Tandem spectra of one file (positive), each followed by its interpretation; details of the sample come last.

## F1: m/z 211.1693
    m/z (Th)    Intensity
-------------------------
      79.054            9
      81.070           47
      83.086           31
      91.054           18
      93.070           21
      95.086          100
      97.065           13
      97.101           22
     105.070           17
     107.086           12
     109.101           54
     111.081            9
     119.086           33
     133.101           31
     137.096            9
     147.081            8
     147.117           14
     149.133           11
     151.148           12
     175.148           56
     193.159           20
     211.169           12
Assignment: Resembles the [M+H-H2O]+ spectrum of 3-hydroxylauric acid (CCCCCCCCCC(O)CC(=O)O, m/z 199.1693); the precursor differs by +C. Ion formula C13H23O2+. The link is tentative. RT 552 s.
Peak formulas, by exact mass: 211.169 precursor; 193.159 C13H21O+ loss of H2O; 175.148 C13H19+ loss of 2 H2O; 151.148 C11H19+ loss of C2H4O2; 149.133 C11H17+ loss of C2H6O2; 147.117 C11H15+ loss of C2H8O2; 137.096 C9H13O+ loss of C4H10O; 133.101 C10H13+ loss of C3H10O2; 111.081 C7H11O+; 109.101 C8H13+; 107.086 C8H11+; 105.070 C8H9+; 97.101 C7H13+; 97.065 C6H9O+; 95.086 C7H11+; 93.070 C7H9+; 91.054 C7H7+; 83.086 C6H11+; 81.070 C6H9+; 79.054 C6H7+

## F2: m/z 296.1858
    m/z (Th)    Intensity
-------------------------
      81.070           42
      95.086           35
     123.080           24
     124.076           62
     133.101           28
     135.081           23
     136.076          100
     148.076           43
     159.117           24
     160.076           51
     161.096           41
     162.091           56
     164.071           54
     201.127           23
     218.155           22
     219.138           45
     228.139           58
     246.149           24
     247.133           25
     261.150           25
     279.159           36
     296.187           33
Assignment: The ion is C16H26NO4+. Confidence 1.00. RT 547 s.
Peak formulas, by exact mass: 296.187 precursor; 279.159 C16H23O4+ loss of NH3; 247.133 C15H19O3+ loss of CH7NO; 246.149 C15H20NO2+ loss of CH6O2; 228.139 C15H18NO+ loss of CH8O3; 219.138 C14H19O2+ loss of C2H7NO2; 218.155 C14H20NO+ loss of C2H6O3; 201.127 C14H17O+ loss of C2H9NO3; 164.071 C9H10NO2+; 162.091 C10H12NO+; 161.096 C11H13O+; 160.076 C10H10NO+; 159.117 C12H15+; 148.076 C9H10NO+; 136.076 C8H10NO+; 135.081 C9H11O+; 133.101 C10H13+; 124.076 C7H10NO+; 123.080 C8H11O+; 95.086 C7H11+; 81.070 C6H9+

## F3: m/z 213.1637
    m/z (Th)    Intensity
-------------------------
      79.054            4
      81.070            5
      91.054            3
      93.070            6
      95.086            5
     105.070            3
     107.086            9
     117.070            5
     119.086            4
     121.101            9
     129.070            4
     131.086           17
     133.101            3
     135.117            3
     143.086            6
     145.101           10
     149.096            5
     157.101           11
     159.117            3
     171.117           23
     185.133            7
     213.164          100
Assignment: The ion is C16H21+. Confidence 1.00. RT 549 s.
Peak formulas, by exact mass: 213.164 precursor; 185.133 C14H17+ loss of C2H4; 171.117 C13H15+ loss of C3H6; 159.117 C12H15+ loss of C4H6; 157.101 C12H13+ loss of C4H8; 145.101 C11H13+ loss of C5H8; 143.086 C11H11+ loss of C5H10; 135.117 C10H15+ loss of C6H6; 133.101 C10H13+ loss of C6H8; 131.086 C10H11+ loss of C6H10; 129.070 C10H9+ loss of C6H12; 121.101 C9H13+ loss of C7H8; 119.086 C9H11+ loss of C7H10; 117.070 C9H9+ loss of C7H12; 107.086 C8H11+; 105.070 C8H9+; 95.086 C7H11+; 93.070 C7H9+; 91.054 C7H7+; 81.070 C6H9+; 79.054 C6H7+

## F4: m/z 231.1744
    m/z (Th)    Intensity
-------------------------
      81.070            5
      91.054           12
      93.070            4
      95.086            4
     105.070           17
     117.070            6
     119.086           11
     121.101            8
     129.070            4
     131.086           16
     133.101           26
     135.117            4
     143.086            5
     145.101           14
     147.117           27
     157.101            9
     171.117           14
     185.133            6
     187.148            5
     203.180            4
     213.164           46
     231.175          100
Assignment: The ion is C16H23O+. Confidence 1.00. RT 548 s.
Peak formulas, by exact mass: 231.175 precursor; 213.164 C16H21+ loss of H2O; 203.180 C15H23+ loss of CO; 187.148 C14H19+ loss of C2H4O; 185.133 C14H17+ loss of C2H6O; 171.117 C13H15+ loss of C3H8O; 157.101 C12H13+ loss of C4H10O; 147.117 C11H15+ loss of C5H8O; 145.101 C11H13+ loss of C5H10O; 143.086 C11H11+ loss of C5H12O; 135.117 C10H15+ loss of C6H8O; 133.101 C10H13+ loss of C6H10O; 131.086 C10H11+; 129.070 C10H9+; 121.101 C9H13+; 119.086 C9H11+; 117.070 C9H9+; 105.070 C8H9+; 95.086 C7H11+; 93.070 C7H9+; 91.054 C7H7+; 81.070 C6H9+

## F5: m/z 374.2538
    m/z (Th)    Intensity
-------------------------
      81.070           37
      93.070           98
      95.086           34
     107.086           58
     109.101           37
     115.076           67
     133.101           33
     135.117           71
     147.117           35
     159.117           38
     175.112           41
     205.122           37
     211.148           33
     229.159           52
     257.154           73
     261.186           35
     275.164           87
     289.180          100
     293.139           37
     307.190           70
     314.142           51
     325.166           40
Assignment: The ion is C19H36NO6+. Confidence 0.97. RT 552 s.
Peak formulas, by exact mass: 307.190 C18H27O4+ loss of CH9NO2; 289.180 C18H25O3+ loss of CH11NO3; 275.164 C17H23O3+ loss of C2H13NO3; 261.186 C17H25O2+; 257.154 C17H21O2+; 229.159 C16H21O+; 211.148 C16H19+; 205.122 C13H17O2+; 175.112 C12H15O+; 159.117 C12H15+; 147.117 C11H15+; 135.117 C10H15+; 133.101 C10H13+; 115.076 C6H11O2+; 109.101 C8H13+; 107.086 C8H11+; 95.086 C7H11+; 93.070 C7H9+; 81.070 C6H9+

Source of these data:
Source given for the study: Ocean Environmental Samples
Acquired on: Q Exactive
Study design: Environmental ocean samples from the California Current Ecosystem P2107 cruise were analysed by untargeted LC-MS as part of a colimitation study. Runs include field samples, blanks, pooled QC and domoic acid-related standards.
This injection: method: Q Exactive
Study: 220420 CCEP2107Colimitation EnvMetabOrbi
